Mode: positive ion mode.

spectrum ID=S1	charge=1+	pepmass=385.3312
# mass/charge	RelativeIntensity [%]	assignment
129.0548	100	C6H9O3+
255.1954	42	C15H27O3+ loss of C8H18O
241.1799	34	C14H25O3+ loss of C9H20O
111.0442	27	C6H7O2+
205.0478	10
101.0599	7	C5H9O2+
284.0698	5
269.2106	3
205.0386	3
274.2560	2
204.9623	2
273.2048	2
249.8904	2
//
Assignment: Ion C23H45O4+, likely [M+H]+ of C23H44O4; structure open. Estimated probability 0.98. Observed at 1984 s.

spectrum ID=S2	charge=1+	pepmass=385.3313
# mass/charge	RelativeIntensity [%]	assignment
129.0549	100	C6H9O3+
255.1955	44	C15H27O3+ loss of C8H18O
241.1800	35	C14H25O3+ loss of C9H20O
111.0443	30	C6H7O2+
205.0492	8
101.0598	7	C5H9O2+
284.0697	5
205.0399	4
269.2117	4
273.2060	2
373.2945	2
227.1645	2
//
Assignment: Ion C23H45O4+, likely [M+H]+ of C23H44O4; structure open. Estimated probability 0.98. Observed at 1986 s.

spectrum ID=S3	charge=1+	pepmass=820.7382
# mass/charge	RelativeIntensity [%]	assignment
550.4906	100
549.4874	47	C35H65O4+
548.4747	20
284.0699	12
547.4716	10	C35H63O4+
645.8593	5
806.8628	5
472.4770	4
561.3990	3
394.0300	3
258.1422	3
375.4196	3
513.4235	3
629.1022	3
794.2737	3
291.0928	3
693.1262	3
222.1793	3
//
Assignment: triacylglycerol; TG 48:2; C51H94O6; [M+NH4]+. Observed at 2009 s.

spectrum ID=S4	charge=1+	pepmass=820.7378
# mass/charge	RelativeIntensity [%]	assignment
550.4916	100
549.4882	41	C35H65O4+
548.4760	21
547.4732	8	C35H63O4+
284.0707	7
806.8635	7
645.8582	6
472.4429	5
527.2261	4
811.3327	3
343.2168	3
575.8499	3
406.4492	3
706.2666	3
409.6941	3
274.2525	3
217.1023	3
249.8867	3
//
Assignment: triacylglycerol; TG 48:2; C51H94O6; [M+NH4]+. Observed at 2011 s.

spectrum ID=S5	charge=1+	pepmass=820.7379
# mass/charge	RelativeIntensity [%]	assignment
550.4910	100
549.4882	46	C35H65O4+
548.4752	21
547.4724	12	C35H63O4+
284.0703	10
806.8715	5
645.9233	5
373.3089	5
472.4693	4
337.1712	3
414.8120	3
650.2136	3
307.2474	3
274.2664	3
755.1328	3
277.0889	3
637.9424	3
282.1995	3
//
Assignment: triacylglycerol; TG 48:2; C51H94O6; [M+NH4]+. Observed at 2043 s.

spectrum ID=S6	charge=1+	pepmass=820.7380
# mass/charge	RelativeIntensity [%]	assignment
550.4910	100
549.4877	50	C35H65O4+
548.4752	23
547.4733	10	C35H63O4+
284.0703	10
645.9282	5
350.0432	4
715.6603	3
662.4758	3
225.8787	3
472.4553	3
265.9865	3
681.0494	3
252.3154	3
360.4429	3
747.6714	3
806.8647	3
296.9995	3
//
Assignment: [M+NH4]+ of TG 48:2, C51H94O6 (rule-based lipid annotation). Observed at 2045 s.

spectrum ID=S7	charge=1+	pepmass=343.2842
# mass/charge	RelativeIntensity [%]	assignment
129.0546	100	C6H9O3+
227.1638	70	C13H23O3+ loss of C7H16O
111.0441	36	C6H7O2+
101.0597	7	C5H9O2+
205.0557	6
284.0690	4
83.0492	3
245.1744	3
//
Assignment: Ion C20H39O4+, likely [M+H]+ of C20H38O4; structure open. Class: Fatty Acyls. Estimated probability 0.99. Observed at 2080 s.
Structure candidates for C20H38O4 [M+H]+, most likely first: 43% diheptyl hexanedioate, CCCCCCCOC(=O)CCCCC(=O)OCCCCCCC; 4% bis(2-ethylpentyl) hexanedioate, CCCC(CC)COC(=O)CCCCC(=O)OCC(CC)CCC; 53% something else

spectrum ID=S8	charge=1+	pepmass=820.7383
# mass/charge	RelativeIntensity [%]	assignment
550.4910	100
549.4877	48	C35H65O4+
548.4752	19
547.4715	11	C35H63O4+
284.0689	9
806.8701	5
472.4603	5
645.9253	4
418.5145	4
402.3694	3
733.1682	3
595.4213	3
373.2984	3
418.2204	3
430.4172	3
755.0901	3
328.0041	3
647.9308	3
//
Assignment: Level 3: TG 48:2 | C51H94O6 | [M+NH4]+. Sum composition; the individual chains are not resolved. Observed at 2083 s.

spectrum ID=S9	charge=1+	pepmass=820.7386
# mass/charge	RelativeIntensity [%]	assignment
550.4910	100
549.4879	46	C35H65O4+
548.4757	22
547.4723	10	C35H63O4+
284.0697	8
806.8772	4
472.4551	4
774.1500	4
645.9205	4
522.4588	3
789.3237	3
676.2220	3
361.7963	3
810.8232	3
544.6560	3
617.0818	3
532.1006	3
547.8650	3
//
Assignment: triacylglycerol; TG 48:2; C51H94O6; [M+NH4]+. Observed at 2084 s.

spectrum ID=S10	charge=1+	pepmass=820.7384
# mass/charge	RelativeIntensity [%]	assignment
550.4909	100
549.4872	55	C35H65O4+
548.4758	22
547.4714	11	C35H63O4+
284.0699	10
806.8815	6
279.1602	5
645.8861	4
734.1648	3
448.5294	3
509.3093	3
537.5437	3
274.2600	3
694.9078	3
548.0564	3
760.7897	3
418.5102	3
587.3768	3
//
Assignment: Level 3: TG 48:2 | C51H94O6 | [M+NH4]+. Observed at 2116 s.

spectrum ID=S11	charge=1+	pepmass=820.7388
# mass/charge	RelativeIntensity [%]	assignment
550.4910	100
549.4876	50	C35H65O4+
548.4752	20
547.4722	11	C35H63O4+
284.0702	9
806.8792	6
472.4348	3
522.4577	3
418.4832	3
339.3059	3
279.1594	3
734.2125	3
329.2982	3
282.9105	3
237.9516	3
416.9402	3
357.0449	3
690.4682	2
//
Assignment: [M+NH4]+ of TG 48:2, C51H94O6 (rule-based lipid annotation). Observed at 2118 s.

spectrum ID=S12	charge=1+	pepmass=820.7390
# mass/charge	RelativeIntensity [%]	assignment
549.4881	100	C35H65O4+
547.4728	19	C35H63O4+
279.1591	10	C16H23O4+
284.0697	6
392.0260	5
391.8492	4
645.8751	3
806.9067	3
390.7208	3
537.5352	3
252.2971	3
394.3244	2
392.1869	2
//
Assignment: Level 3: TG 48:2 | C51H94O6 | [M+NH4]+. Observed at 2152 s.

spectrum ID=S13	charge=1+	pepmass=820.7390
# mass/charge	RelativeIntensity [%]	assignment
550.4916	100
549.4884	51	C35H65O4+
279.1594	23	C16H23O4+
548.4756	23
284.0707	10
547.4713	9	C35H63O4+
391.8458	8
392.0257	6
390.7252	6
390.3864	6
806.9006	5
645.8539	5
252.2873	4
418.5010	4
221.2140	4
392.1080	4
817.6543	3
521.6489	3
//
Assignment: Level 3: TG 48:2 | C51H94O6 | [M+NH4]+. Observed at 2153 s.

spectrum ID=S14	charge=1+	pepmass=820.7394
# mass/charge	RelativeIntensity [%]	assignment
549.4883	100	C35H65O4+
547.4725	22	C35H63O4+
279.1596	15	C16H23O4+
391.8445	6
392.0251	6
284.0702	5
392.1874	4
390.7247	4
806.9152	3
472.4448	3
390.4691	2
521.4581	2
392.0978	2
645.8165	2
261.1465	2
//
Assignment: Level 3: TG 48:2 | C51H94O6 | [M+NH4]+. Observed at 2155 s.

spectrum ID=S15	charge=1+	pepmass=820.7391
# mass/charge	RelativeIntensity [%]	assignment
550.4917	100
549.4880	45	C35H65O4+
279.1595	21	C16H23O4+
548.4756	20
391.8488	11
547.4734	11	C35H63O4+
284.0700	11
392.0245	10
390.7209	8
645.8233	6
806.9048	5
392.1822	5
448.4882	4	C31H62N+
391.9640	4
391.9015	4
392.1551	4
537.5621	4
472.4685	4
//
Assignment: Level 3: TG 48:2 | C51H94O6 | [M+NH4]+. Observed at 2157 s.

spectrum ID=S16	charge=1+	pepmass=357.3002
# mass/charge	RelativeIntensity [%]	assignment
129.0549	100	C6H9O3+
241.1801	42	C14H25O3+ loss of C7H16O
111.0444	34	C6H7O2+
227.1645	34	C13H23O3+ loss of C8H18O
205.0542	15
284.0698	9
101.0599	5	C5H9O2+
335.0143	4
205.0749	4
122.1001	4
252.3031	3
249.7740	3
205.0321	3
114.1357	3
107.1013	3
134.0323	3
305.2364	3
307.3498	3
//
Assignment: Ion C21H41O4+, likely [M+H]+ of C21H40O4; structure open. Estimated probability 0.98. Observed at 2175 s.
Structure candidates for C21H40O4 [M+H]+, most likely first: 29% 1-O-heptyl 6-O-octyl hexanedioate, CCCCCCCCOC(=O)CCCCC(=O)OCCCCCCC; 71% something else

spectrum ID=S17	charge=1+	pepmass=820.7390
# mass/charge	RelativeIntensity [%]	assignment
550.4916	100
549.4882	51	C35H65O4+
548.4759	21
547.4727	10	C35H63O4+
284.0699	7
279.1602	7
392.0240	5
261.1489	4	C16H21O3+
645.8928	4
806.8929	4
391.8466	4
390.7226	3
448.5369	3
465.8158	3
392.0759	2
460.1946	2
402.0290	2
390.4669	2
//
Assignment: [M+NH4]+ of TG 48:2, C51H94O6 (rule-based lipid annotation). Observed at 2189 s.

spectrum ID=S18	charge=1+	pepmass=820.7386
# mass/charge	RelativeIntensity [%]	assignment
550.4916	100
549.4880	52	C35H65O4+
548.4753	20
279.1598	13	C16H23O4+
547.4727	12	C35H63O4+
284.0698	9
392.0223	6
645.9127	5
391.8440	5
261.1491	5	C16H21O3+
392.0746	4
392.1853	4
390.7235	4
390.3872	3
392.3049	3
373.2934	3
418.5024	3
715.6644	3
//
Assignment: Level 3: TG 48:2 | C51H94O6 | [M+NH4]+. Observed at 2190 s.

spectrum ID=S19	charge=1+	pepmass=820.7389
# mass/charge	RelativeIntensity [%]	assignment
550.4911	100
549.4880	50	C35H65O4+
548.4753	21
547.4725	11	C35H63O4+
284.0691	7
279.1605	4
806.8939	3
715.7057	3
252.3195	3
472.4759	3
262.8417	2
458.1905	2
599.9946	2
490.9372	2
775.7337	2
481.1563	2
460.0736	2
786.6583	2
//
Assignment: Level 3: TG 48:2 | C51H94O6 | [M+NH4]+. Observed at 2223 s.

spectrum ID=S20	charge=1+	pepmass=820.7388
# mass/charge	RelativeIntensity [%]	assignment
550.4908	100
549.4875	49	C35H65O4+
548.4749	25
547.4717	12	C35H63O4+
284.0698	7
645.9171	3
522.4572	3
373.2826	3
806.8856	3
320.0199	3
279.1596	3
449.2767	2
639.9755	2
795.9121	2
335.0267	2
259.2374	2
538.8946	2
740.7151	2
//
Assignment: Level 3: TG 48:2 | C51H94O6 | [M+NH4]+. Observed at 2225 s.

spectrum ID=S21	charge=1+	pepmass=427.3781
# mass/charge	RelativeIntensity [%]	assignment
269.2112	100	C16H29O3+ loss of C10H22O
287.2217	90	C16H31O4+ loss of C10H20
129.0549	82	C6H9O3+
111.0442	18	C6H7O2+
205.0488	17
147.0654	16	C6H11O4+
301.1411	15
315.1797	13
284.0700	11
251.2010	10
315.1559	9
141.1638	9	C10H21+
205.0395	4
373.2767	4
249.8796	4
254.9504	3
205.1350	3
204.9631	3
//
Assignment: Ion C26H51O4+, likely [M+H]+ of C26H50O4; structure open. Estimated probability 0.98. Observed at 2239 s.
Structure candidates for C26H50O4 [M+H]+, most likely first: 20% bis(8-methylnonyl) hexanedioate, CC(C)CCCCCCCOC(=O)CCCCC(=O)OCCCCCCCC(C)C; 4% didecyl hexanedioate, CCCCCCCCCCOC(=O)CCCCC(=O)OCCCCCCCCCC; 3% CC(C)CCCC(C)CCOC(=O)CCCCC(=O)OCCC(C)CCCC(C)C (in silico); 73% something else

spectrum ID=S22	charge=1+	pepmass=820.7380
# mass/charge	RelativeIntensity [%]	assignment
550.4908	100
549.4871	61	C35H65O4+
548.4751	24
547.4726	13	C35H63O4+
284.0700	9
806.8996	4
472.3886	3
603.8071	3
418.4485	3
789.4888	3
373.2451	3
317.1995	3
282.9015	2
674.3383	2
733.8824	2
284.2847	2
721.4287	2
657.7214	2
//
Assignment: [M+NH4]+ of TG 48:2, C51H94O6 (rule-based lipid annotation). Observed at 2257 s.

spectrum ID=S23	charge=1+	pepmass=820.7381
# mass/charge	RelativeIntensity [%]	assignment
550.4908	100
549.4877	67	C35H65O4+
548.4753	23
547.4724	12	C35H63O4+
284.0693	7
645.9318	5
806.8970	4
472.4110	3
302.3436	3
625.6838	3
594.5369	2
733.8828	2
373.2662	2
436.9649	2
624.9105	2
695.7227	2
748.6530	2
680.1176	2
//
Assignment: triacylglycerol; TG 48:2; C51H94O6; [M+NH4]+. Observed at 2258 s.

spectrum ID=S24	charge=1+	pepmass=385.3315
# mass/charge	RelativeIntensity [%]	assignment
129.0549	100	C6H9O3+
227.1641	75	C13H23O3+ loss of C10H22O
245.1750	37	C13H25O4+ loss of C10H20
205.0511	34
111.0442	25	C6H7O2+
284.0691	21
269.2113	21	C16H29O3+ loss of C7H16O
205.0611	11
374.7316	8
147.0654	8	C6H11O4+
287.2209	7	C16H31O4+ loss of C7H14
205.0286	7
348.6931	7
205.0387	7
373.2907	6
134.8330	6
377.9215	6
245.0366	6
//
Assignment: Ion C23H45O4+, likely [M+H]+ of C23H44O4; structure open. Estimated probability 0.94. Observed at 2268 s.
Structure candidates for C23H44O4 [M+H]+, most likely first: 46% 6-O-decyl 1-O-heptyl hexanedioate, CCCCCCCCCCOC(=O)CCCCC(=O)OCCCCCCC; 54% something else

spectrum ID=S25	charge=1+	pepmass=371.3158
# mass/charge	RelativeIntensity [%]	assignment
129.0549	100	C6H9O3+
241.1801	40	C14H25O3+ loss of C8H18O
111.0444	31	C6H7O2+
255.1959	27	C15H27O3+ loss of C7H16O
205.0516	20
284.0695	13
227.1645	11	C13H23O3+ loss of C9H20O
205.0702	6
101.0600	5	C5H9O2+
115.0388	4	C5H7O3+
205.0294	4
317.7927	4
160.9579	4
205.1384	4
278.9000	3
107.0510	3
258.0613	3
274.2607	3
//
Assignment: Ion C22H43O4+, likely [M+H]+ of C22H42O4; structure open. Estimated probability 0.97. Observed at 2272 s.
Structure candidates for C22H42O4 [M+H]+, most likely first: 26% Di(2-ethylhexyl) adipate, CCCCC(CC)COC(=O)CCCCC(=O)OCC(CC)CCCC; 24% Dioctyl adipate, CCCCCCCCOC(=O)CCCCC(=O)OCCCCCCCC; 10% 1-O-heptyl 6-O-nonyl hexanedioate, CCCCCCCCCOC(=O)CCCCC(=O)OCCCCCCC; 40% something else

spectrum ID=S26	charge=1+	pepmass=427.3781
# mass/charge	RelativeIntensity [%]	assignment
269.2112	100	C16H29O3+ loss of C10H22O
129.0548	87	C6H9O3+
287.2218	55	C16H31O4+ loss of C10H20
111.0443	17	C6H7O2+
205.0521	12
315.1804	11
251.2003	7
284.0692	6
141.1640	6	C10H21+
147.0656	5	C6H11O4+
373.2840	2
279.1581	2
205.0382	2
361.6855	2
149.0239	2
283.1989	2
274.2467	2
124.0635	2
//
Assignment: Ion C26H51O4+, likely [M+H]+ of C26H50O4; structure open. Class: Fatty Acyls. Estimated probability 0.98. Observed at 2273 s.
Structure candidates for C26H50O4 [M+H]+, most likely first: 20% bis(8-methylnonyl) hexanedioate, CC(C)CCCCCCCOC(=O)CCCCC(=O)OCCCCCCCC(C)C; 4% didecyl hexanedioate, CCCCCCCCCCOC(=O)CCCCC(=O)OCCCCCCCCCC; 3% CC(C)CCCC(C)CCOC(=O)CCCCC(=O)OCCC(C)CCCC(C)C (in silico); 73% something else

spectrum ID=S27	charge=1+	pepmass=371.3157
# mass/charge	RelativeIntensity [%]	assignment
129.0548	100	C6H9O3+
241.1800	31	C14H25O3+ loss of C8H18O
111.0442	29	C6H7O2+
255.1953	24	C15H27O3+ loss of C7H16O
205.0548	16
227.1643	15	C13H23O3+ loss of C9H20O
284.0700	11
101.0598	7	C5H9O2+
205.1410	4
204.9684	4
361.2073	4
205.0467	4
273.2062	3
328.4039	3
251.7914	3
115.0390	3
132.9459	3
92.9476	3
//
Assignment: Ion C22H43O4+, likely [M+H]+ of C22H42O4; structure open. Estimated probability 0.97. Observed at 2274 s.
Structure candidates for C22H42O4 [M+H]+, most likely first: 26% Di(2-ethylhexyl) adipate, CCCCC(CC)COC(=O)CCCCC(=O)OCC(CC)CCCC; 24% Dioctyl adipate, CCCCCCCCOC(=O)CCCCC(=O)OCCCCCCCC; 10% 1-O-heptyl 6-O-nonyl hexanedioate, CCCCCCCCCOC(=O)CCCCC(=O)OCCCCCCC; 40% something else

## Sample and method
Organism: Chlorella sorokiniana
Acquired on: LTQ Orbitrap
Preparation in this study: Microalgal cultures extracted with ethyl acetate, methanol, butanol, butanol:dichloromethane (1:1) or acetonitrile; analysed by LC-MS on an LTQ Orbitrap.
Study design: Chlorella sorokiniana cultures were extracted with different organic solvents to compare the metabolites recovered. The design compares extraction solvents with two replicate extractions each.
Material: culture
Extract: ethyl acetate
Data set: Thesis - Chapter 3: Extraction Solvent
